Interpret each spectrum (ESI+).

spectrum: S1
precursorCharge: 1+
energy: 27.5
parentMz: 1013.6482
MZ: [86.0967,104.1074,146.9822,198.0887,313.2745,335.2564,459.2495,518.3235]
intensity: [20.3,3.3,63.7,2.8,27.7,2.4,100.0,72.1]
label: ["C5H12N+",null,"C2H5NaO4P+",null,null,null,null,null]
Assignment: Ion formula C48H100N2NaO14P2+; adduct and structure open. Likely class: Glycerophospholipids. Elutes at 2.9 min.

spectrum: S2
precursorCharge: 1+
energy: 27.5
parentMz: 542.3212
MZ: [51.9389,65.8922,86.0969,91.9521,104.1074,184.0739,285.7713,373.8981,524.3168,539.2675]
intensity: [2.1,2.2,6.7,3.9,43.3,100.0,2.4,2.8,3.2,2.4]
label: [null,null,"C5H12N+",null,"C5H14NO+","C5H15NO4P+",null,null,null,null]
Assignment: lysophosphatidylcholine; LPC 20:5; C28H48NO7P; [M+H]+. The chain is known only by its carbons and double bonds. Elutes at 2.1 min.

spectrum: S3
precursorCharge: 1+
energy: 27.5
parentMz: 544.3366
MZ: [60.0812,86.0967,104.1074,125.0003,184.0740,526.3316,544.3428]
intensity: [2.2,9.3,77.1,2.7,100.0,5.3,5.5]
label: [null,"C5H12N+","C5H14NO+",null,"C5H15NO4P+","C28H49NO6P+ (H2O lost)","C28H51NO7P+ precursor"]
Assignment: Lipid: LPC 20:4 (C28H50NO7P, [M+H]+). Elutes at 2.8 min.

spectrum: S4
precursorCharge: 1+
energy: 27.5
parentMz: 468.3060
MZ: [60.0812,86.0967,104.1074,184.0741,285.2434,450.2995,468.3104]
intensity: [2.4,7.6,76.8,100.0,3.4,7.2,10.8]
label: [null,"C5H12N+","C5H14NO+","C5H15NO4P+",null,"C22H45NO6P+ (H2O lost)","C22H47NO7P+ precursor"]
Assignment: LPC 14:0, C22H46NO7P, [M+H]+; lysophosphatidylcholine by its class-specific fragments. The spectrum gives chain length, not branching or attachment site. Elutes at 2.3 min.

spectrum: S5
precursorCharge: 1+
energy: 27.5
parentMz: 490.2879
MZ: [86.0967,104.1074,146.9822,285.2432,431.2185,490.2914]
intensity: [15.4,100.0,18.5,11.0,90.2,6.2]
label: ["C5H12N+","C5H14NO+","C2H5NaO4P+","C17H33O3+","C19H37NaO7P+ (C3H9N lost)","C22H46NNaO7P+ precursor"]
Assignment: LPC 14:0, C22H46NO7P, [M+Na]+ (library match). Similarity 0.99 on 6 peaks. Elutes at 2.3 min.

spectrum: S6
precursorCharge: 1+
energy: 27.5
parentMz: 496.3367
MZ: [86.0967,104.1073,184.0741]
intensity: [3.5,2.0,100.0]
label: [null,null,"C5H15NO4P+"]
Assignment: Ion formula C24H51NO7P+; adduct and structure open. Elutes at 2.9 min.

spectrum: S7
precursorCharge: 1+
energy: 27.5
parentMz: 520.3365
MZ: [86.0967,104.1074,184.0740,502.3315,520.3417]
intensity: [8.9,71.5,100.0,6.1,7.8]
label: ["C5H12N+","C5H14NO+","C5H15NO4P+","C26H49NO6P+ (H2O lost)","C26H51NO7P+ precursor"]
Assignment: Level 3: LPC 18:2 | C26H50NO7P | [M+H]+. Elutes at 2.9 min.

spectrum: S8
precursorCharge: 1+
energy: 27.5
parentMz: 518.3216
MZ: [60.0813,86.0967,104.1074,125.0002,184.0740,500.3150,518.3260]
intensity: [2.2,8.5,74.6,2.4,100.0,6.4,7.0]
label: [null,"C5H12N+","C5H14NO+",null,"C5H15NO4P+","C26H47NO6P+ (H2O lost)","C26H49NO7P+ precursor"]
Assignment: Lipid: LPC 18:3 (C26H48NO7P, [M+H]+). Elutes at 2.3 min.

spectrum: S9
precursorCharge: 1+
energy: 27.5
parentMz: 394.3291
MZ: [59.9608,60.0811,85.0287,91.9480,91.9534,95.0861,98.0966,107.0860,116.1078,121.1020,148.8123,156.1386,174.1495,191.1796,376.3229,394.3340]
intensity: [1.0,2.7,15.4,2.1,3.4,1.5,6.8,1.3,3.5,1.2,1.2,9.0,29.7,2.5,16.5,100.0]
label: [null,"C3H10N+","C4H5O2+",null,null,"C7H11+","C6H12N+","C8H11+","C6H14NO+","C9H13+",null,"C9H18NO+","C9H20NO2+","C14H23+","C24H42NO2+ (H2O lost)","C24H44NO3+ precursor"]
Assignment: Ion formula C24H44NO3+; adduct and structure open. Elutes at 1.9 min.

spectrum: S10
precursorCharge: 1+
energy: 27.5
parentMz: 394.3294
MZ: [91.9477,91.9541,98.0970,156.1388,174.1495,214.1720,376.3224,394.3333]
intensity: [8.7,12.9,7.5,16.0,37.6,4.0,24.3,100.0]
label: [null,null,"C6H12N+","C9H18NO+","C9H20NO2+",null,"C24H42NO2+ (H2O lost)","C24H44NO3+ precursor"]
Assignment: Ion formula C24H44NO3+; adduct and structure open. Elutes at 2.3 min.

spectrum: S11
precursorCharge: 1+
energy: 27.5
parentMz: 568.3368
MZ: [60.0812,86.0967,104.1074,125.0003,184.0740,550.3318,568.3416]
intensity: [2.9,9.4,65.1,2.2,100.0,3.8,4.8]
label: [null,"C5H12N+","C5H14NO+",null,"C5H15NO4P+",null,"C30H51NO7P+ precursor"]
Assignment: lysophosphatidylcholine; LPC 22:6; C30H50NO7P; [M+H]+. Elutes at 2.4 min.

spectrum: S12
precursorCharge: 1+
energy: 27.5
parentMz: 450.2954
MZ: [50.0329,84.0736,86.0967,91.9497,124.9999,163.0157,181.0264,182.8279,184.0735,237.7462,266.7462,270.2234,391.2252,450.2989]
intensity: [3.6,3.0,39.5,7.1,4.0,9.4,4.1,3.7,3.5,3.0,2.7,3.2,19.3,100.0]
label: [null,null,"C5H12N+",null,"C2H6O4P+","C5H8O4P+","C5H10O5P+",null,"C5H15NO4P+",null,null,"C19H28N+","C19H36O6P+ (C3H9N lost)","C22H45NO6P+ precursor"]
Assignment: Ion formula C22H45NO6P+; adduct and structure open. Likely class: Glycerophospholipids. Elutes at 2.4 min.

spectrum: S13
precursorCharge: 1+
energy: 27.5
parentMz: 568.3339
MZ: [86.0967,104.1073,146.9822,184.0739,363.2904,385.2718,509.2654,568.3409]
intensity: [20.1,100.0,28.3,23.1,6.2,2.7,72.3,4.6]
label: ["C5H12N+","C5H14NO+","C2H5NaO4P+",null,null,null,"C25H43NaO7P+ (C3H9N lost)","C28H52NNaO7P+ precursor"]
Assignment: Likely formula C28H52NO7P ([M+Na]+, ion C28H52NNaO7P+). Elutes at 2.9 min.

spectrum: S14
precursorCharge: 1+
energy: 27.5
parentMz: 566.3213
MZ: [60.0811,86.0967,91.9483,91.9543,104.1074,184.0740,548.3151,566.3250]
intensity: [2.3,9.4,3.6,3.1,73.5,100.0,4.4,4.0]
label: [null,"C5H12N+",null,null,"C5H14NO+",null,"C28H48NNaO6P+ (H2O lost)","C28H50NNaO7P+ precursor"]
Assignment: Ion formula C28H50NNaO7P+; adduct and structure open. Likely class: Glycerophospholipids. Elutes at 2.2 min.

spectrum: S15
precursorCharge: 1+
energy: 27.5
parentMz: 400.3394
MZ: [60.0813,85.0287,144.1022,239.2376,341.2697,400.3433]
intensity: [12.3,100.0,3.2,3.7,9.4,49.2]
label: ["C3H10N+","C4H5O2+",null,null,"C20H37O4+ (C3H9N lost)","C23H46NO4+ precursor"]
Assignment: Ion formula C23H46NO4+; adduct and structure open. Likely class: Fatty Acyls. Elutes at 3.0 min.

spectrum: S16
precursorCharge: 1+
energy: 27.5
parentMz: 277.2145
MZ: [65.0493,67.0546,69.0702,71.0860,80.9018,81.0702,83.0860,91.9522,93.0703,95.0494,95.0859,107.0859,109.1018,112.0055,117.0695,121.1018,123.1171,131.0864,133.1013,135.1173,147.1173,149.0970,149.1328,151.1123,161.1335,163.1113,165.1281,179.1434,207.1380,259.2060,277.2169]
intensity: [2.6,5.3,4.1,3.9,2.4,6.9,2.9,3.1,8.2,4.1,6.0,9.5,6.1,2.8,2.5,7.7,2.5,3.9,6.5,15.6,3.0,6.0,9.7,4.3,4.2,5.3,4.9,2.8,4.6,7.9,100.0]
label: [null,"C5H7+","C5H9+","C5H11+",null,"C6H9+","C6H11+",null,"C7H9+","C6H7O+","C7H11+","C8H11+","C8H13+",null,"C9H9+","C9H13+","C9H15+","C10H11+","C10H13+","C10H15+","C11H15+","C10H13O+","C11H17+","C10H15O+","C12H17+","C11H15O+","C11H17O+","C12H19O+ (C6H10O lost)","C13H19O2+ (C5H10 lost)","C18H27O+ (H2O lost)","C18H29O2+ precursor"]
Assignment: Ion formula probably C18H29O2+. Elutes at 2.0 min.

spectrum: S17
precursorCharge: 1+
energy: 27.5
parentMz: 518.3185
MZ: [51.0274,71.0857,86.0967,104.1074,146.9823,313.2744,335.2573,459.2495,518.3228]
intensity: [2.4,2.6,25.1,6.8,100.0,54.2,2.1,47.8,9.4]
label: [null,null,"C5H12N+","C5H14NO+","C2H5NaO4P+","C19H37O3+",null,"C21H41NaO7P+ (C3H9N lost)","C24H50NNaO7P+ precursor"]
Assignment: Ion formula C24H50NNaO7P+; adduct and structure open. Likely class: Glycerophospholipids. Elutes at 3.0 min.

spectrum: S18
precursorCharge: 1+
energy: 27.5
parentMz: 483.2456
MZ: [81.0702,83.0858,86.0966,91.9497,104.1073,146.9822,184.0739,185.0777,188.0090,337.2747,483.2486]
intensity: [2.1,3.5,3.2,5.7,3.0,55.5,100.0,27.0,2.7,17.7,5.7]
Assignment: Not annotated. Elutes at 2.5 min.

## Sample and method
Organism: Mus musculus
Instrument: Thermo Q Exactive Orbitrap
Material: blood plasma
Medium: high-fat diet
Treatment: vehicle
This injection: sample source: Plasma; chromatography: Reversed phase; Thermo Acclaim C30 (150 x 2.1mm,3um); diet: HFD
Project: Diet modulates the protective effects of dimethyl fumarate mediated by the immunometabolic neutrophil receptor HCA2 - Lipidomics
